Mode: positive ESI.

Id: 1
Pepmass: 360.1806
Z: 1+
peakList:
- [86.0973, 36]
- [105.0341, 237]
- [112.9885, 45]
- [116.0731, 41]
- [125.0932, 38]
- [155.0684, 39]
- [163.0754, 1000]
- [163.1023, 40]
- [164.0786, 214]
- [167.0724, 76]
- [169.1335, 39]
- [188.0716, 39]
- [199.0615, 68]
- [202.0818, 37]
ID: Ion formula C20H26NO5+; adduct and structure open. Estimated probability 0.92. It comes off at 0.9 min.
Peak assignments: 163.0754: C10H11O2+; 105.0341: C7H5O+

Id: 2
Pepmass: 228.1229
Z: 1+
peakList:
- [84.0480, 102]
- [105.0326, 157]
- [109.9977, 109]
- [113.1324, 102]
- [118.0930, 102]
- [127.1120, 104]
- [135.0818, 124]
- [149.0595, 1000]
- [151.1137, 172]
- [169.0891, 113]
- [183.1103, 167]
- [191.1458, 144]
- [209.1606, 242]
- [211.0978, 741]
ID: Ion formula C11H18NO4+; adduct and structure open. Estimated probability 0.96. It comes off at 1.6 min.
Peak assignments: 211.0978: C11H15O4+ loss of NH3; 149.0595: C9H9O2+ loss of C2H9NO2; 127.1120: C8H15O+; 113.1324: C8H17+; 105.0326: C7H5O+

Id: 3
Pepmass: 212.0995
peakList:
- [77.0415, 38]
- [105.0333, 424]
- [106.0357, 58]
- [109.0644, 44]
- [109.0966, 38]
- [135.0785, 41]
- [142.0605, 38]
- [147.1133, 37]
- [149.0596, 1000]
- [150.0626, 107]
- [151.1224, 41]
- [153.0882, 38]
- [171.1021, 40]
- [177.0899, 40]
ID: Unknown. It comes off at 1.6 min.

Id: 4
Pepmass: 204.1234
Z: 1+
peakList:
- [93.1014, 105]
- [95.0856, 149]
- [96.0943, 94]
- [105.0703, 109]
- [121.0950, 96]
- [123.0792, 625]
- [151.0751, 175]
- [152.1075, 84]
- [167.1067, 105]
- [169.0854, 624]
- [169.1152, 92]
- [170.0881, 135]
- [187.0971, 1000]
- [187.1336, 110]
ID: Ion formula C9H18NO4+; adduct and structure open. Estimated probability 1.00. It comes off at 2.2 min.
Peak assignments: 187.0971: C9H15O4+ loss of NH3; 169.0854: C9H13O3+ loss of H2O + NH3; 151.0751: C9H11O2+ loss of 2 H2O + NH3; 105.0703: C8H9+ loss of CH9NO4; 95.0856: C7H11+

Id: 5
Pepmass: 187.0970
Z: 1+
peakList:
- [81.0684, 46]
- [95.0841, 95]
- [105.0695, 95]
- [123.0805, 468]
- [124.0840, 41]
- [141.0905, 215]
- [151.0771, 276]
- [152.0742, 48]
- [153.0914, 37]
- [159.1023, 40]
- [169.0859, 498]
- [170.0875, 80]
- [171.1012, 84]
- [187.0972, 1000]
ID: C9H15O4+; most likely C9H14O4 as [M+H]+. No structure assigned. Estimated probability 0.93. It comes off at 2.5 min.
Peak assignments: 187.0972: precursor; 169.0859: C9H13O3+ loss of H2O; 159.1023: C8H15O3+ loss of CO; 141.0905: C8H13O2+ loss of CH2O2; 123.0805: C8H11O+ loss of CH2O2 + H2O; 105.0695: C8H9+ loss of CH6O4
Candidates for C9H14O4 [M+H]+, with the chance of each: 6% 3-(7-oxooxepan-2-yl)propanoic acid, O=C(O)CCC1CCCCC(=O)O1; 94% none of these

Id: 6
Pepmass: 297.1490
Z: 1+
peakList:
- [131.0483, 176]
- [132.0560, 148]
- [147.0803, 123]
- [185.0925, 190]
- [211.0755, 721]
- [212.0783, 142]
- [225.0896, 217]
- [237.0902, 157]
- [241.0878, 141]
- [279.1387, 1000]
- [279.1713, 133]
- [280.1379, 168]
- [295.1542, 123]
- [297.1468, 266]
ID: Ion formula C19H21O3+; adduct and structure open. Estimated probability 1.00. It comes off at 2.8 min.
Peak assignments: 297.1468: precursor; 279.1387: C19H19O2+ loss of H2O; 237.0902: C16H13O2+ loss of C3H8O; 225.0896: C15H13O2+ loss of C4H8O; 211.0755: C14H11O2+ loss of C5H10O; 147.0803: C10H11O+; 132.0560: C9H8O+•; 131.0483: C9H7O+

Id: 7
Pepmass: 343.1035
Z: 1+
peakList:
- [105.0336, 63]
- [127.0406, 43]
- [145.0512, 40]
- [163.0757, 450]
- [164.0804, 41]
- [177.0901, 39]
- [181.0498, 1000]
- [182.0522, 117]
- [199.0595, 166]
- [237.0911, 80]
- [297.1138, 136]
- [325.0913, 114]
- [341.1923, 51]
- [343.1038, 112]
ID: Ion formula C15H19O9+; adduct and structure open. Estimated probability 0.99. It comes off at 2.9 min.
Peak assignments: 343.1038: precursor; 325.0913: C15H17O8+ loss of H2O; 199.0595: C9H11O5+; 181.0498: C9H9O4+; 163.0757: C10H11O2+; 105.0336: C7H5O+

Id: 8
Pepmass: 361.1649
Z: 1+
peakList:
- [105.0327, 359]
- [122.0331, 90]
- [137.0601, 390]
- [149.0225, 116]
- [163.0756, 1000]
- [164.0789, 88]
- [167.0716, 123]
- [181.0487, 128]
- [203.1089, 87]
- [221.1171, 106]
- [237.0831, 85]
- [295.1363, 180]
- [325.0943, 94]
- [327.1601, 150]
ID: Ion formula C20H25O6+; adduct and structure open. Estimated probability 0.99. It comes off at 3.0 min.
Peak assignments: 221.1171: C13H17O3+; 181.0487: C9H9O4+; 163.0756: C10H11O2+; 149.0225: C8H5O3+; 137.0601: C8H9O2+; 105.0327: C7H5O+

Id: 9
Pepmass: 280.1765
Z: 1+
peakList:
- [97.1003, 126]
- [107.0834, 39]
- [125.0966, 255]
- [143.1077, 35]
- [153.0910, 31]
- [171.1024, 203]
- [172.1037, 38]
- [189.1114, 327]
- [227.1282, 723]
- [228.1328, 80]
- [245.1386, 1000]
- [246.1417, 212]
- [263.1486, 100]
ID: C12H26NO6+; most likely C12H22O6 as [M+NH4]+. No structure assigned. Estimated probability 0.97. It comes off at 3.1 min.
Peak assignments: 263.1486: C12H23O6+ loss of NH3; 245.1386: C12H21O5+ loss of H2O + NH3; 227.1282: C12H19O4+ loss of 2 H2O + NH3; 189.1114: C9H17O4+ loss of C3H9NO2; 171.1024: C9H15O3+; 125.0966: C8H13O+; 97.1003: C7H13+

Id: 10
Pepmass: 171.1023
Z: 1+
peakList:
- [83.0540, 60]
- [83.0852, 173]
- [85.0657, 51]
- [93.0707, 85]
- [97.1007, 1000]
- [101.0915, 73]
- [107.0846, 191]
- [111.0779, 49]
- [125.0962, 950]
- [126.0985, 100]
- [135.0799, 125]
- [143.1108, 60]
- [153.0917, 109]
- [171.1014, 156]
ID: Ion formula C9H15O3+; adduct and structure open. Estimated probability 1.00. It comes off at 3.1 min.
Peak assignments: 171.1014: precursor; 153.0917: C9H13O2+ loss of H2O; 135.0799: C9H11O+ loss of 2 H2O; 125.0962: C8H13O+ loss of CH2O2; 107.0846: C8H11+ loss of CH2O2 + H2O; 97.1007: C7H13+ loss of C2H2O3; 93.0707: C7H9+ loss of C2H6O3; 85.0657: C5H9O+ loss of C4H6O2; 83.0852: C6H11+ loss of C3H4O3

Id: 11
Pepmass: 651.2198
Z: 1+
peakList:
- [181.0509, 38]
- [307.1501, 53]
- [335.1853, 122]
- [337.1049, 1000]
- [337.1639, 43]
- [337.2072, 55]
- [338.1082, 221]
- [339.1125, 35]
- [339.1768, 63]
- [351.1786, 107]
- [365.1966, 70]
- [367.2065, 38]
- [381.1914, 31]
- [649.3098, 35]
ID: Precursor ion composition C25H39N4O14S+; no structure assigned. It comes off at 3.3 min.
Peak assignments: 365.1966: C20H29O6+

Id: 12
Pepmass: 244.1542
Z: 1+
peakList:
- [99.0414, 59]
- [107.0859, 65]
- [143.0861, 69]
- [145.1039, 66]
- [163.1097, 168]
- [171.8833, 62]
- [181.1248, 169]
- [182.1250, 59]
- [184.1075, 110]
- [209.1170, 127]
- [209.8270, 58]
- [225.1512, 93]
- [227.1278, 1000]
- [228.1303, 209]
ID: Ion formula C12H22NO4+; adduct and structure open. Estimated probability 0.90. It comes off at 3.7 min.
Peak assignments: 227.1278: C12H19O4+ loss of NH3; 209.1170: C12H17O3+ loss of H2O + NH3; 143.0861: C11H11+; 107.0859: C8H11+

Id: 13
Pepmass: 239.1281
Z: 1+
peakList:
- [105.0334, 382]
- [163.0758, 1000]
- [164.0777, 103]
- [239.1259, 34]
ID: C13H19O4+; most likely C13H18O4 as [M+H]+. No structure assigned. Class: Benzene and substituted derivatives. Estimated probability 1.00. It comes off at 4.1 min.
Peak assignments: 239.1259: precursor; 163.0758: C10H11O2+ loss of C3H8O2; 105.0334: C7H5O+
Candidates for C13H18O4 [M+H]+, with the chance of each: 30% 1-(2-hydroxypropoxy)propan-2-yl benzoate, CC(O)COCC(C)OC(=O)c1ccccc1; 12% 3-(3-hydroxypropoxy)propyl benzoate, O=C(OCCCOCCCO)c1ccccc1; 6% 2-(2-hydroxypropoxy)propyl benzoate, CC(O)COC(C)COC(=O)c1ccccc1; 6% 1-(1-hydroxypropan-2-yloxy)propan-2-yl benzoate, CC(CO)OCC(C)OC(=O)c1ccccc1; 3% 2-(1-hydroxypropan-2-yloxy)propyl benzoate, CC(CO)OC(C)COC(=O)c1ccccc1; 43% none of these

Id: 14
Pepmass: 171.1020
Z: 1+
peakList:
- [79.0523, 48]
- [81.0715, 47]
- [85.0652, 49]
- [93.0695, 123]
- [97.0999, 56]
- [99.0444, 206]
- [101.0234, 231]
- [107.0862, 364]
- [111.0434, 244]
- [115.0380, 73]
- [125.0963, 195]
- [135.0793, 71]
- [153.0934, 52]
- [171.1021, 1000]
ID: Ion formula C9H15O3+; adduct and structure open. Estimated probability 1.00. It comes off at 4.1 min.
Peak assignments: 171.1021: precursor; 125.0963: C8H13O+ loss of CH2O2; 115.0380: C5H7O3+ loss of C4H8; 111.0434: C6H7O2+ loss of C3H8O; 107.0862: C8H11+ loss of CH2O2 + H2O; 101.0234: C4H5O3+ loss of C5H10; 99.0444: C5H7O2+ loss of C4H8O; 93.0695: C7H9+ loss of C2H6O3; 85.0652: C5H9O+ loss of C4H6O2

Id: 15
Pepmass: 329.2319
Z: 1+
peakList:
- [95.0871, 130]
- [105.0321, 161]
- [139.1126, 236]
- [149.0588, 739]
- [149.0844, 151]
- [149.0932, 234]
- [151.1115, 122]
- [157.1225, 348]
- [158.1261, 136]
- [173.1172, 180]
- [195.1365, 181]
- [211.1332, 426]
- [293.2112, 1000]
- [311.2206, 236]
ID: Ion formula C18H33O5+; adduct and structure open. Estimated probability 0.98. It comes off at 4.5 min.
Peak assignments: 311.2206: C18H31O4+ loss of H2O; 293.2112: C18H29O3+ loss of 2 H2O; 211.1332: C12H19O3+; 173.1172: C9H17O3+; 157.1225: C9H17O2+; 151.1115: C10H15O+; 149.0588: C9H9O2+; 139.1126: C9H15O+

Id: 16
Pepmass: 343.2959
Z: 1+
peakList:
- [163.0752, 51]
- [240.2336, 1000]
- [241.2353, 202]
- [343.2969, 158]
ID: Ion formula C19H39N2O3+; adduct and structure open. Class: Carboxylic acids and derivatives. Estimated probability 1.00. It comes off at 4.7 min.
Peak assignments: 343.2969: precursor; 240.2336: C15H30NO+; 163.0752: C10H11O2+

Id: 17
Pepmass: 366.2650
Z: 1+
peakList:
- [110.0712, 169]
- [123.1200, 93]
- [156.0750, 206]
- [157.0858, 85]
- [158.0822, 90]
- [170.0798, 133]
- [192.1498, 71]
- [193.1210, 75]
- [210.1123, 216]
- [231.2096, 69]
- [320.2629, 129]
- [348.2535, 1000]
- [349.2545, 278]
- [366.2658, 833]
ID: Ion formula C21H36NO4+; adduct and structure open. Estimated probability 0.97. It comes off at 5.1 min.
Peak assignments: 366.2658: precursor; 348.2535: C21H34NO3+ loss of H2O; 231.2096: C17H27+; 210.1123: C11H16NO3+; 158.0822: C7H12NO3+; 157.0858: C8H13O3+

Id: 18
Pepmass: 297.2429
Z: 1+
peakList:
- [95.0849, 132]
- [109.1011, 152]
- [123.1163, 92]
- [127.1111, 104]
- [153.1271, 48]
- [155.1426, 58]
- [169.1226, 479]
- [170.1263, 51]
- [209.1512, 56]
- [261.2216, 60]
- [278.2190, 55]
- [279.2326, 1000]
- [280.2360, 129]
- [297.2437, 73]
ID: Ion formula C18H33O3+; adduct and structure open. Estimated probability 1.00. It comes off at 6.4 min.
Peak assignments: 297.2437: precursor; 279.2326: C18H31O2+ loss of H2O; 261.2216: C18H29O+ loss of 2 H2O; 169.1226: C10H17O2+; 155.1426: C10H19O+; 153.1271: C10H17O+; 127.1111: C8H15O+; 123.1163: C9H15+; 109.1011: C8H13+; 95.0849: C7H11+

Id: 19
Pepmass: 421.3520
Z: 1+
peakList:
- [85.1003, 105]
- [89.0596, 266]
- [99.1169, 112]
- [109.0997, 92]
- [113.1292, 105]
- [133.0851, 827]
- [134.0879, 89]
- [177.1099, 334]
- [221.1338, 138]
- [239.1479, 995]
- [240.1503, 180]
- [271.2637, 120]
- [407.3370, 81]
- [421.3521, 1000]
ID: C23H49O6+; most likely C23H48O6 as [M+H]+. No structure assigned. Class: Organooxygen compounds. Estimated probability 0.91. It comes off at 6.7 min.
Peak assignments: 421.3521: precursor; 407.3370: C22H47O6+ loss of CH2; 271.2637: C17H35O2+; 239.1479: C10H23O6+; 99.1169: C7H15+; 85.1003: C6H13+
Candidates for C23H48O6 [M+H]+, with the chance of each: 46% 2-[2-[2-[2-(2-tridecoxyethoxy)ethoxy]ethoxy]ethoxy]ethanol, CCCCCCCCCCCCCOCCOCCOCCOCCOCCO; 4% CC(C)CC(C)CC(C)CC(C)COCCOCCOCCOCCOCCO; 3% CC(C)CC(C)CCCC(C)CCOCCOCCOCCOCCOCCO; 47% none of these

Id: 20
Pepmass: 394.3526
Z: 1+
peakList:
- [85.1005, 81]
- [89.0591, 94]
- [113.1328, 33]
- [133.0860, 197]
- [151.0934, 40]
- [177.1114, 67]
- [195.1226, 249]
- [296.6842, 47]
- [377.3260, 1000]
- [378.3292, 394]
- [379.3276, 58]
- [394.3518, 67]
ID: C21H48NO5+; most likely C21H44O5 as [M+NH4]+. No structure assigned. Class: Organooxygen compounds. Estimated probability 0.97. It comes off at 6.7 min.
Peak assignments: 394.3518: precursor; 377.3260: C21H45O5+ loss of NH3; 195.1226: C8H19O5+; 85.1005: C6H13+
Candidates for C21H44O5 [M+NH4]+, with the chance of each: 24% 2-[2-[2-(2-tridecoxyethoxy)ethoxy]ethoxy]ethanol, CCCCCCCCCCCCCOCCOCCOCCOCCO; 10% 2-[2-[2-[2-(11-methyldodecoxy)ethoxy]ethoxy]ethoxy]ethanol, CC(C)CCCCCCCCCCOCCOCCOCCOCCO; 3% CCCCCCCCCC(C)CCOCCOCCOCCOCCO (in silico); 63% none of these

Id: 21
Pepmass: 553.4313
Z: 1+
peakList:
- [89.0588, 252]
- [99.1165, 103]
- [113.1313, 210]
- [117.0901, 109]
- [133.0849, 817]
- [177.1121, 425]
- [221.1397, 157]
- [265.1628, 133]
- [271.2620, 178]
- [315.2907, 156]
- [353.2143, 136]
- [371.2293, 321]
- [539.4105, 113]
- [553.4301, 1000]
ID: C29H61O9+; most likely C29H60O9 as [M+H]+. No structure assigned. Class: Organooxygen compounds. Estimated probability 0.93. It comes off at 6.7 min.
Peak assignments: 371.2293: C16H35O9+; 315.2907: C19H39O3+; 271.2620: C17H35O2+; 221.1397: C10H21O5+; 177.1121: C8H17O4+; 133.0849: C6H13O3+; 117.0901: C6H13O2+; 99.1165: C7H15+; 89.0588: C4H9O2+
Candidates for C29H60O9 [M+H]+, with the chance of each: 36% CCCCCCCCCCCCCOCCOCCOCCOCCOCCOCCOCCOCCO; 5% CC(C)CCCCCCCCCCOCCOCCOCCOCCOCCOCCOCCOCCO; 59% none of these

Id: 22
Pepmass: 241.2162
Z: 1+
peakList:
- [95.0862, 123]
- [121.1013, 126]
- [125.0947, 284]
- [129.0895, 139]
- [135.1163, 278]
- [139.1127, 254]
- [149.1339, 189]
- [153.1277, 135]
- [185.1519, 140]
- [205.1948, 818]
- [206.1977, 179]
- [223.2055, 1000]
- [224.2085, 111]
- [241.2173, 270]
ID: C15H29O2+; most likely C15H28O2 as [M+H]+. No structure assigned. Estimated probability 0.91. It comes off at 7.0 min.
Peak assignments: 241.2173: precursor; 223.2055: C15H27O+ loss of H2O; 205.1948: C15H25+ loss of 2 H2O; 153.1277: C10H17O+ loss of C5H12O; 139.1127: C9H15O+; 121.1013: C9H13+; 95.0862: C7H11+

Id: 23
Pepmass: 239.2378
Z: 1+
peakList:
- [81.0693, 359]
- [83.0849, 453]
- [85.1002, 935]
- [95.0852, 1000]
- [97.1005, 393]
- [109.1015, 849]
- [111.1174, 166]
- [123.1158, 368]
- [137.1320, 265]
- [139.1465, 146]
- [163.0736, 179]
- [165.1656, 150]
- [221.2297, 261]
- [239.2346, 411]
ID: Ion formula C16H31O+; adduct and structure open. Class: Fatty Acyls. Estimated probability 1.00. It comes off at 7.7 min.
Peak assignments: 239.2346: precursor; 137.1320: C10H17+; 111.1174: C8H15+; 109.1015: C8H13+; 97.1005: C7H13+; 95.0852: C7H11+; 85.1002: C6H13+; 83.0849: C6H11+; 81.0693: C6H9+

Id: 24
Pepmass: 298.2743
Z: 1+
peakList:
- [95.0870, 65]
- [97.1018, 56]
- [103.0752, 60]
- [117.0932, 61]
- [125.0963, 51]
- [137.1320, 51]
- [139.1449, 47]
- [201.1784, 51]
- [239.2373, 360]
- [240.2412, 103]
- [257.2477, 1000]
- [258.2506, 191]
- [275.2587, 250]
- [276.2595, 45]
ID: Ion formula C18H36NO2+; adduct and structure open. Estimated probability 0.95. It comes off at 7.7 min.
Peak assignments: 257.2477: C16H33O2+ loss of C2H3N; 239.2373: C16H31O+ loss of C2H5NO; 137.1320: C10H17+; 125.0963: C8H13O+; 103.0752: C5H11O2+; 97.1018: C7H13+

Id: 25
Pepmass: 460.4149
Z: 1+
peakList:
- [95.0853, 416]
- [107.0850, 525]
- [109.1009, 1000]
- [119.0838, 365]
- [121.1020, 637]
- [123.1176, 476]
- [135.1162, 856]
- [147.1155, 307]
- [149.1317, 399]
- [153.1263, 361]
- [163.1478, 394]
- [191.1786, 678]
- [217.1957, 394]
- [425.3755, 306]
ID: C30H54NO2+; most likely C30H50O2 as [M+NH4]+. No structure assigned. Class: Prenol lipids. Estimated probability 0.95. It comes off at 8.8 min.
Peak assignments: 425.3755: C30H49O+ loss of H2O + NH3; 217.1957: C16H25+; 191.1786: C14H23+; 163.1478: C12H19+; 149.1317: C11H17+; 135.1162: C10H15+; 123.1176: C9H15+; 121.1020: C9H13+; 109.1009: C8H13+; 107.0850: C8H11+; 95.0853: C7H11+
Candidates for C30H50O2 [M+NH4]+, with the chance of each: 21% diepoxysqualene, CC(=CCCC=C(C)CCC=C(C)CCC1OC1(C)C)CCC=C(C)CCC1OC1(C)C; 4% CC(=CCCC=C(C)CCC1OC1(C)C)CCC=C(C)CCC=C(C)CCC1OC1(C)C; 3% Lup-20(29)-ene-2alpha,3beta-diol, C=C(C)C1CCC2(C)CCC3(C)C(CCC4C5(C)CC(O)C(O)C(C)(C)C5CCC43C)C12; 72% none of these

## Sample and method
Organism or sample type: Homo sapiens
Acquired on: maXis
Study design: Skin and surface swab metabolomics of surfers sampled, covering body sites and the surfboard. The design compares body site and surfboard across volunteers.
Preparation in this study: Swabs of body sites and surfboard extracted; C18 reversed-phase LC-MS in positive mode on a maXis QTOF.
Material: skin swab: Ear
Method: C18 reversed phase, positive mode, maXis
Title: Surferbiome Ireland
